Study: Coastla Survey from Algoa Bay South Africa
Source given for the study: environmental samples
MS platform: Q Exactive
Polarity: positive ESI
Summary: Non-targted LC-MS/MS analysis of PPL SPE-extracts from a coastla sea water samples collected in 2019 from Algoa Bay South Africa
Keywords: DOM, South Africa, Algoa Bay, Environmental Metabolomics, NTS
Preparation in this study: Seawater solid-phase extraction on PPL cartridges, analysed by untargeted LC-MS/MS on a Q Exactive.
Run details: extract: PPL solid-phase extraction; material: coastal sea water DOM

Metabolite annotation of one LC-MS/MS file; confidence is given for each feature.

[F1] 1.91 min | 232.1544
strong (>30%): 85.0290 [C4H5O2+] 232.1542 [C11H22NO4+ (precursor)]
medium (5-30%): 173.0809 [C8H13O4+ loss of C3H9N]
weak (<5%): 144.1020 190.9514 208.9607
ID: Level 3: CAR 4:0 | C11H21NO4 | [M+H]+.

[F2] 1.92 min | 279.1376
strong (>30%): 141.1023 [C7H13N2O+] 169.1337 [C9H17N2O+] 215.1392 [C10H19N2O3+ loss of CH4OS]
medium (5-30%): 80.9485 84.0449 [C4H6NO+] 85.0403 [C3H5N2O+] 86.0971 [C5H12N+] 113.1077 [C6H13N2+] 116.0710 [C5H10NO2+] 136.0759 [C8H10NO+] 187.1079 [C8H15N2O3+ loss of C3H8OS] 197.1289 [C10H17N2O2+ loss of CH6O2S] 233.1325 [C10H21N2O2S+ loss of CH2O2] 261.1276 [C11H21N2O3S+ loss of H2O] 279.1364 [C11H23N2O4S+ (precursor)]
weak (<5%): 88.0399 95.0860 109.1014 119.0495 124.1122 140.0341 149.0232 150.0912 152.1074 169.0971 198.1129 219.0571 262.1095
ID: C11H23N2O4S+; most likely C11H22N2O4S as [M+H]+. No structure assigned. Class: Carboxylic acids and derivatives.

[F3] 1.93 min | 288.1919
strong (>30%): 86.0970 [C5H12N+] 185.1649 [C10H21N2O+]
medium (5-30%): 175.1061 189.1236 [C8H17N2O3+ loss of C5H9NO] 213.1597 [C11H21N2O2+ loss of C2H5NO2] 247.1037
weak (<5%): 84.0816 106.0789 112.0873 116.0713 158.0927 171.1496 175.1222 229.1546 260.0996 271.1763
ID: C13H26N3O4+; most likely C13H25N3O4 as [M+H]+. No structure assigned. Class: Polypeptides.

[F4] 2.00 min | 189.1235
strong (>30%): 86.0971 [C5H12N+] 132.1021 [C6H14NO2+ loss of C2H3NO] 143.1180 [C7H15N2O+ loss of CH2O2]
medium (5-30%): 189.1261
weak (<5%): 81.0706 88.9533 143.0863 161.0963 171.1161
ID: Composition C8H17N2O3+; not identified further.

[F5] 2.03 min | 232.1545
strong (>30%): 85.0291 [C4H5O2+] 232.1543 [C11H22NO4+ (precursor)]
medium (5-30%): 86.0971 [C5H12N+] 87.1003 173.0810 [C8H13O4+ loss of C3H9N]
weak (<5%): 144.1020 208.9619
ID: CAR 4:0, C11H21NO4, [M+H]+; acylcarnitine by its class-specific fragments.

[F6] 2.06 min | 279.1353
strong (>30%): 116.0710 [C5H10NO2+] 136.0758 [C8H10NO+] 215.1392
medium (5-30%): 80.9485 91.0548 [C7H7+] 119.0495 [C8H7O+] 141.1024 [C7H13N2O+] 169.1336 187.1083 [C8H15N2O3+ loss of C6H4O] 233.1329 262.1082 [C14H16NO4+ loss of NH3] 279.1342 [C14H19N2O4+ (precursor)]
weak (<5%): 84.0451 85.0404 86.0971 88.0400 113.1079 [C6H13N2+] 114.0552 121.0649 147.0441 [C9H7O2+] 149.0241 197.1290 198.1122 219.0571 233.1536 234.1129 261.1250 261.1499
ID: C14H19N2O4+; most likely C14H18N2O4 as [M+H]+. No structure assigned.

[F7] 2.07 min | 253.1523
strong (>30%): 253.1526 [C11H22N2NaO3+ (precursor)]
medium (5-30%): 140.0683 [C5H11NNaO2+] 154.0840 [C6H13NNaO2+ loss of C5H9NO]
weak (<5%): 80.9486 81.0705 [C6H9+] 93.0701 [C7H9+] 95.0860 [C7H11+] 105.0703 [C8H9+] 107.0860 [C8H11+] 119.0860 [C9H11+] 120.0812 [C8H10N+] 123.0807 [C8H11O+] 136.0617 136.0760 [C8H10NO+] 137.0458 137.0655 147.1170 149.0962 [C10H13O+] 161.0964 [C11H13O+ loss of H9N2NaO2] 161.1317 175.1116 189.1275 193.1230 207.1017 207.1386 217.1221 235.1102 235.1323
ID: C11H22N2NaO3+; most likely C11H22N2O3 as [M+Na]+. No structure assigned.

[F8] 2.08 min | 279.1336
strong (>30%): 116.0710 [C5H10NO2+] 136.0759 [C8H10NO+]
medium (5-30%): 80.9485 91.0548 [C7H7+] 119.0493 [C8H7O+] 141.1024 169.1338 215.1392 233.1344 262.1077 [C14H16NO4+ loss of NH3] 279.1341 [C14H19N2O4+ (precursor)]
weak (<5%): 84.0450 85.0402 86.0971 90.9773 113.1078 114.0552 [C5H8NO2+] 121.0653 [C8H9O+] 147.0439 [C9H7O2+] 149.0237 187.1077 197.1289 201.1275 219.0572 233.1542 234.1129 [C13H16NO3+ loss of CH3NO] 261.1253 261.1494
ID: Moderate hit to tyrosyl-proline, NC(Cc1ccc(O)cc1)C(=O)N1CCCC1C(=O)O; C14H18N2O4 as [M+H]+. The formula is firmer than the structure. Class: Organic acids and derivatives / Carboxylic acids and derivatives.

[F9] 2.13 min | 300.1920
strong (>30%): 183.1492 [C10H19N2O+] 187.1079 [C8H15N2O3+] 211.1442 [C11H19N2O2+ loss of C3H7NO2]
medium (5-30%): 86.0971 [C5H12N+] 89.0601 116.0710 [C5H10NO2+] 203.1397 [C9H19N2O3+ loss of C5H7NO] 300.1929 [C14H26N3O4+ (precursor)]
weak (<5%): 98.0605 133.0863 146.9516 183.1139 234.0628
ID: C14H26N3O4+; most likely C14H25N3O4 as [M+H]+. No structure assigned.

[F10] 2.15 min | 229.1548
strong (>30%): 86.0970 [C5H12N+] 116.0710 [C5H10NO2+]
medium (5-30%): 229.1549 [C11H21N2O3+ (precursor)]
ID: C11H21N2O3+; most likely C11H20N2O3 as [M+H]+. No structure assigned. Class: Carboxylic acids and derivatives.
Ranked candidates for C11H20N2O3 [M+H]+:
- H-Ile-Pro-OH, CCC(C)C(N)C(=O)N1CCCC1C(=O)O (0.29)
- Leucylproline, CC(C)CC(N)C(=O)N1CCCC1C(=O)O (0.17)
- something else (0.54)

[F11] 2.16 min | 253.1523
strong (>30%): 253.1524 [C11H22N2NaO3+ (precursor)]
medium (5-30%): 140.0683 [C5H11NNaO2+] 154.0839 [C6H13NNaO2+ loss of C5H9NO]
weak (<5%): 80.9484 86.0970 [C5H12N+] 91.0544 [C7H7+] 95.0858 [C7H11+] 97.0656 [C6H9O+] 105.0699 [C8H9+] 119.0855 [C9H11+] 120.0813 [C8H10N+] 121.0395 136.0759 [C8H10NO+] 137.0459 139.0503 147.1167 151.0751 [C9H11O2+] 161.1328 165.0914 [C10H13O2+ loss of CH9N2NaO] 175.1124 177.1267 189.1287 200.0635 207.1011 207.1375 217.1221 235.1105 235.1324
ID: C11H22N2NaO3+; most likely C11H22N2O3 as [M+Na]+. No structure assigned. Class: Carboxylic acids and derivatives.

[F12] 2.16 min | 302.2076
strong (>30%): 86.0970 [C5H12N+] 185.1650 [C10H21N2O+]
medium (5-30%): 203.1392 [C9H19N2O3+ loss of C5H9NO] 213.1599 [C11H21N2O2+ loss of C3H7NO2]
weak (<5%): 116.0710 159.1129 189.1236
ID: C14H28N3O4+; most likely C14H27N3O4 as [M+H]+. No structure assigned. Class: Polypeptides.

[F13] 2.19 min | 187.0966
strong (>30%): 95.0497 [C6H7O+ loss of C3H8O3] 113.0601 [C6H9O2+ loss of C3H6O2]
medium (5-30%): 169.0858 [C9H13O3+ loss of H2O]
weak (<5%): 75.0449 81.0704 84.0812 85.0654 86.0971 90.9482 100.1124 103.0396 105.9348 109.0650 116.0709 123.0805 127.0391 127.0592 128.9510 146.0292 159.1164 163.9402 187.0992
ID: C9H15O4+; most likely C9H14O4 as [M+H]+. No structure assigned.
Ranked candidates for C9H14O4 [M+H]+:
- 1,3-dihydroxypropan-2-yl hex-5-ynoate, C#CCCCC(=O)OC(CO)CO (0.09)
- C#CCCCC(=O)OCC(O)CO (in silico) (0.05)
- something else (0.86)

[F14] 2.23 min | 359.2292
strong (>30%): 84.0814 [C5H10N+] 86.0971 [C5H12N+] 129.1025 [C6H13N2O+] 143.1182 [C7H15N2O+] 171.1129 [C8H15N2O2+] 185.1650 [C10H21N2O+] 189.1236 [C8H17N2O3+] 199.1808 [C11H23N2O+]
medium (5-30%): 133.0610 [C4H9N2O3+] 144.0658 [C6H10NO3+] 147.0765 [C5H11N2O3+] 161.0927 [C6H13N2O3+] 171.1493 [C9H19N2O+] 183.1494 [C10H19N2O+] 213.1596 [C11H21N2O2+] 225.1606 [C12H21N2O2+] 227.1757 [C12H23N2O2+] 228.1713 [C11H22N3O2+] 231.1709 [C11H23N2O3+] 238.0885 246.1454 [C10H20N3O4+] 270.1821 [C13H24N3O3+ loss of C3H7NO2]
weak (<5%): 87.0563 101.1079 197.1643 199.1449 210.1603 246.1806
ID: C16H31N4O5+; most likely C16H30N4O5 as [M+H]+. No structure assigned.

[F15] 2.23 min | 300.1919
strong (>30%): 116.0710 [C5H10NO2+] 187.1079 [C8H15N2O3+]
medium (5-30%): 86.0971 [C5H12N+] 90.0556 [C3H8NO2+] 183.1133 [C9H15N2O2+] 183.1494 [C10H19N2O+] 211.1443 [C11H19N2O2+ loss of C3H7NO2] 300.1928 [C14H26N3O4+ (precursor)]
weak (<5%): 84.0451 89.0603 98.0605 138.0912 155.1178 157.1340 [C8H17N2O+] 185.1290 203.1393
ID: C14H26N3O4+; most likely C14H25N3O4 as [M+H]+. No structure assigned.

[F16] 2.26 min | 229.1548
strong (>30%): 86.0970 [C5H12N+] 116.0709 [C5H10NO2+] 229.1548 [C11H21N2O3+ (precursor)]
weak (<5%): 183.1494
ID: C11H21N2O3+; most likely C11H20N2O3 as [M+H]+. No structure assigned. Class: Carboxylic acids and derivatives.
Ranked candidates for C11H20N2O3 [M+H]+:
- H-Ile-Pro-OH, CCC(C)C(N)C(=O)N1CCCC1C(=O)O (0.18)
- Leucylproline, CC(C)CC(N)C(=O)N1CCCC1C(=O)O (0.14)
- something else (0.68)

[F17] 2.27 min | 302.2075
strong (>30%): 86.0970 [C5H12N+] 185.1650 [C10H21N2O+]
medium (5-30%): 189.1236 [C8H17N2O3+] 213.1599 [C11H21N2O2+ loss of C3H7NO2]
weak (<5%): 116.0710 203.1391
ID: C14H28N3O4+; most likely C14H27N3O4 as [M+H]+. No structure assigned. Class: Polypeptides.

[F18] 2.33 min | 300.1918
strong (>30%): 86.0970 [C5H12N+] 116.0709 [C5H10NO2+] 187.1078 [C8H15N2O3+]
medium (5-30%): 90.0556 [C3H8NO2+] 157.1336 [C8H17N2O+] 183.1132 [C9H15N2O2+] 183.1492 [C10H19N2O+] 185.1286 [C9H17N2O2+] 211.1442 [C11H19N2O2+ loss of C3H7NO2] 300.1923 [C14H26N3O4+ (precursor)]
weak (<5%): 84.0451 98.0603
ID: C14H26N3O4+; most likely C14H25N3O4 as [M+H]+. No structure assigned.

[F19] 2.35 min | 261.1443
strong (>30%): 84.0450 [C4H6NO+] 86.0970 [C5H12N+] 132.1020 [C6H14NO2+]
medium (5-30%): 130.0500 [C5H8NO3+] 198.1125 [C10H16NO3+ loss of CH5NO2] 244.1179 [C11H18NO5+ loss of NH3]
weak (<5%): 102.0554 [C4H8NO2+] 124.0759 152.1073 [C9H14NO+] 170.1175 [C9H16NO2+ loss of C2H5NO3] 187.0902 243.1342 [C11H19N2O4+ loss of H2O]
ID: [M+H]+, C11H20N2O5, CC(C)CC(NC(=O)CCC(N)C(=O)O)C(=O)O, gamma-Glutamylleucine [level 2] Stereochemistry is not determined. Class: Organic acids and derivatives > Carboxylic acids and derivatives.

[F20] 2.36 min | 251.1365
strong (>30%): 138.0527 [C5H9NNaO2+] 154.0838 [C6H13NNaO2+ loss of C5H7NO] 251.1368 [C11H20N2NaO3+ (precursor)]
medium (5-30%): 137.0460 232.9284
weak (<5%): 81.0705 84.0813 84.9601 86.0971 [C5H12N+] 95.0859 97.0649 109.0648 119.0856 129.1024 131.0861 135.0811 145.1011 146.0603 [C9H8NO+] 149.0959 [C10H13O+] 152.0317 176.9386 187.1110 191.1064 204.9341 205.1220 214.9187 233.1185 233.1531
ID: C11H20N2NaO3+; most likely C11H20N2O3 as [M+Na]+. No structure assigned.

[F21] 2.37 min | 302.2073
strong (>30%): 86.0970 [C5H12N+] 185.1649 [C10H21N2O+] 213.1598 [C11H21N2O2+ loss of C3H7NO2]
medium (5-30%): 203.1391 [C9H19N2O3+ loss of C5H9NO]
weak (<5%): 116.0711 155.0428 159.1127 189.1244 302.2065 [C14H28N3O4+ (precursor)]
ID: C14H28N3O4+; most likely C14H27N3O4 as [M+H]+. No structure assigned. Class: Polypeptides.

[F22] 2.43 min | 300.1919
strong (>30%): 86.0971 [C5H12N+] 116.0709 [C5H10NO2+] 187.1079 [C8H15N2O3+]
medium (5-30%): 136.0619 157.1337 [C8H17N2O+] 185.1288 [C9H17N2O2+]
weak (<5%): 89.0603 90.0554 183.1135 183.1498 211.1443 300.1929 [C14H26N3O4+ (precursor)]
ID: C14H26N3O4+; most likely C14H25N3O4 as [M+H]+. No structure assigned. Class: Carboxylic acids and derivatives.
Ranked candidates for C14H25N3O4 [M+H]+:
- Ala-Ile-Pro, CCC(C)C(NC(=O)C(C)N)C(=O)N1CCCC1C(=O)O (0.11)
- Ala-Leu-Pro, CC(C)CC(NC(=O)C(C)N)C(=O)N1CCCC1C(=O)O (0.09)
- something else (0.80)
